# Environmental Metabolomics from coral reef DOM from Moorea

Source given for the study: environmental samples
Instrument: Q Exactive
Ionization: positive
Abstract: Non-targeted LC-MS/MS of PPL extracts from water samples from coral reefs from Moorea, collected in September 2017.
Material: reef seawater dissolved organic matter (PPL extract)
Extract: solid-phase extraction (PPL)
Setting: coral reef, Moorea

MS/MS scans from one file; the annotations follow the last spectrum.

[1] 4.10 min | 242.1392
{"peak_list": [[122.0967, 16, "C8H12N+"], [138.0916, 13, "C8H12NO+"], [150.0914, 23, "C9H12NO+ loss of C3H8O3"], [166.0865, 22, "C9H12NO2+ loss of C3H8O2"], [168.0657, 24, "C8H10NO3+ loss of C4H10O"], [192.1015, 15, "C11H14NO2+ loss of CH6O2"], [210.0769, 27], [210.1129, 26, "C11H16NO3+ loss of CH4O"], [224.1284, 100, "C12H18NO3+ loss of H2O"], [242.1388, 77, "C12H20NO4+ precursor"]]}
[2] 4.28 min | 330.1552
{"peak_list": [[137.0602, 55, "C8H9O2+"], [189.1243, 47], [207.1016, 44, "C12H15O3+"], [235.0969, 59, "C13H15O4+ loss of C2H9NO3"], [249.1118, 39, "C14H17O4+ loss of CH7NO3"], [253.1070, 79, "C13H17O5+ loss of C2H7NO2"], [267.1220, 39], [277.1073, 87, "C15H17O5+ loss of 2 H2O + NH3"], [295.1178, 100, "C15H19O6+ loss of H2O + NH3"], [313.1278, 43, "C15H21O7+ loss of NH3"]]}
[3] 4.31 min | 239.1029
{"peak_list": [[133.1013, 5, "C10H13+"], [161.0964, 6], [162.0552, 12, "C9H8NO2+ loss of C2H7NO2"], [179.0344, 8, "C9H7O4+ loss of C2H8N2"], [179.0705, 6, "C10H11O3+ loss of CH4N2O"], [180.0658, 8, "C9H10NO3+ loss of C2H5NO"], [190.0500, 16, "C10H8NO3+ loss of CH7NO"], [207.0770, 100, "C10H11N2O3+ loss of CH4O"], [208.0608, 69, "C10H10NO4+ loss of CH5N"], [221.1160, 6]]}
[4] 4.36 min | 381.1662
{"peak_list": [[229.0974, 18, "C13H13N2O2+"], [243.1131, 12, "C14H15N2O2+"], [245.0923, 24, "C13H13N2O3+"], [257.0922, 13], [271.1078, 100, "C15H15N2O3+"], [281.0920, 25, "C16H13N2O3+"], [287.1025, 44, "C15H15N2O4+ loss of C3H10O3"], [299.1024, 70, "C16H15N2O4+ loss of C2H10O3"], [331.1288, 23, "C17H19N2O5+ loss of CH6O2"], [349.1398, 28, "C17H21N2O6+ loss of CH4O"]]}
[5] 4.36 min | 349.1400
{"peak_list": [[229.0977, 21, "C13H13N2O2+"], [243.1133, 22, "C14H15N2O2+"], [245.0924, 26, "C13H13N2O3+"], [257.0925, 15, "C14H13N2O3+ loss of C3H8O3"], [271.1079, 100, "C15H15N2O3+ loss of C2H6O3"], [281.0921, 21, "C16H13N2O3+ loss of CH8O3"], [287.1026, 32, "C15H15N2O4+ loss of C2H6O2"], [289.1184, 8, "C15H17N2O4+ loss of C2H4O2"], [299.1026, 55, "C16H15N2O4+ loss of CH6O2"], [349.1375, 9, "C17H21N2O6+ precursor"]]}
[6] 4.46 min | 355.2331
{"peak_list": [[81.0702, 71, "C6H9+"], [83.0858, 15, "C6H11+"], [87.0442, 37, "C4H7O2+"], [89.0599, 90, "C4H9O2+"], [99.0806, 97, "C6H11O+"], [107.0703, 11, "C4H11O3+"], [133.0862, 66, "C6H13O3+"], [143.1069, 100, "C8H15O2+"], [187.1333, 30, "C10H19O3+"], [355.2325, 28, "C16H35O8+ precursor"]]}
[7] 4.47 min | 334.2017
{"peak_list": [[81.0702, 4, "C6H9+"], [119.0857, 31, "C9H11+"], [147.0806, 17, "C10H11O+"], [176.1072, 12, "C11H14NO+"], [188.1077, 5, "C12H14NO+"], [188.1285, 18, "C9H18NO3+"], [202.1228, 27, "C13H16NO+"], [216.1391, 4, "C14H18NO+"], [316.1912, 25, "C19H26NO3+ loss of H2O"], [334.2018, 100, "C19H28NO4+ precursor"]]}
[8] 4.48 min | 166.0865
{"peak_list": [[83.0494, 100, "C5H7O+ loss of C4H5NO"], [95.0494, 7, "C6H7O+ loss of C3H5NO"], [105.0703, 5, "C8H9+ loss of CH3NO2"], [106.0652, 4, "C7H8N+ loss of C2H4O2"], [106.0733, 24], [110.0602, 6, "C6H8NO+ loss of C3H4O"], [124.0757, 4, "C7H10NO+ loss of C2H2O"], [138.0551, 65, "C7H8NO2+ loss of C2H4"], [138.0913, 26, "C8H12NO+ loss of CO"], [166.0861, 38, "C9H12NO2+ precursor"]]}
[9] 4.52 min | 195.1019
{"peak_list": [[93.0700, 8, "C7H9+"], [107.0857, 12, "C8H11+ loss of C3H4O3"], [109.0650, 48, "C7H9O+ loss of C4H6O2"], [121.1013, 28, "C9H13+ loss of C2H2O3"], [131.0857, 11], [135.0806, 24, "C9H11O+ loss of C2H4O2"], [149.0963, 100, "C10H13O+ loss of CH2O2"], [159.0807, 7, "C11H11O+ loss of 2 H2O"], [177.0912, 55, "C11H13O2+ loss of H2O"], [195.1019, 49, "C11H15O3+ precursor"]]}
[10] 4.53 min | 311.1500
{"peak_list": [[167.0704, 22, "C9H11O3+"], [215.1069, 22, "C14H15O2+ loss of C2H8O4"], [229.1225, 23, "C15H17O2+ loss of CH6O4"], [233.1163, 49], [247.1329, 100, "C15H19O3+ loss of CH2O2 + H2O"], [251.1267, 21], [275.1277, 81, "C16H19O4+ loss of 2 H2O"], [279.1341, 27], [293.1381, 92, "C16H21O5+ loss of H2O"], [311.1519, 37, "C16H23O6+ precursor"]]}
[11] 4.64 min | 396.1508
{"peak_list": [[83.0494, 7, "C5H7O+"], [87.0442, 6, "C4H7O2+"], [99.0442, 11, "C5H7O2+"], [101.0599, 38, "C5H9O2+"], [111.0442, 14, "C6H7O2+"], [117.0548, 100, "C5H9O3+"], [129.0548, 6, "C6H9O3+"], [155.0706, 7, "C8H11O3+"], [245.1020, 18, "C11H17O6+"], [379.1595, 6]]}
[12] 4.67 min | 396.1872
{"peak_list": [[83.0494, 9, "C5H7O+"], [87.0442, 4], [99.0442, 7, "C5H7O2+"], [103.0755, 4, "C5H11O2+"], [111.0442, 20, "C6H7O2+"], [117.0548, 100, "C5H9O3+"], [129.0548, 4, "C6H9O3+"], [155.0706, 5, "C8H11O3+"], [245.1022, 13, "C11H17O6+"], [379.1626, 8]]}

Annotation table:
1 (242.1392): Ion C12H20NO4+, likely [M+H]+ of C12H19NO4; structure open.
2 (330.1552): Composition C15H24NO7+; not identified further.
3 (239.1029): Composition C11H15N2O4+; not identified further.
4 (381.1662): Ion C18H25N2O7+, likely [M+H]+ of C18H24N2O7; structure open.
5 (349.1400): Composition C17H21N2O6+; not identified further. Possibly an in-source product of 4.
6 (355.2331): Ion C16H35O8+, likely [M+H]+ of C16H34O8; structure open. Likely class: Organooxygen compounds.
Possible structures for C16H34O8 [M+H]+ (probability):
CCC(CO)(COCCOCCO)COCCOCCOCCO (in silico) (15%)
other (85%)
7 (334.2017): Ion C19H28NO4+, likely [M+H]+ of C19H27NO4; structure open.
8 (166.0865): Composition C9H12NO2+; not identified further.
9 (195.1019): Composition C11H15O3+; not identified further.
10 (311.1500): Ion C16H23O6+, likely [M+H]+ of C16H22O6; structure open.
11 (396.1508): Formula only (level 4): ion C15H26NO11+; adduct uncertain.
12 (396.1872): Ion C16H30NO10+, likely [M+NH4]+ of C16H26O10; structure open.
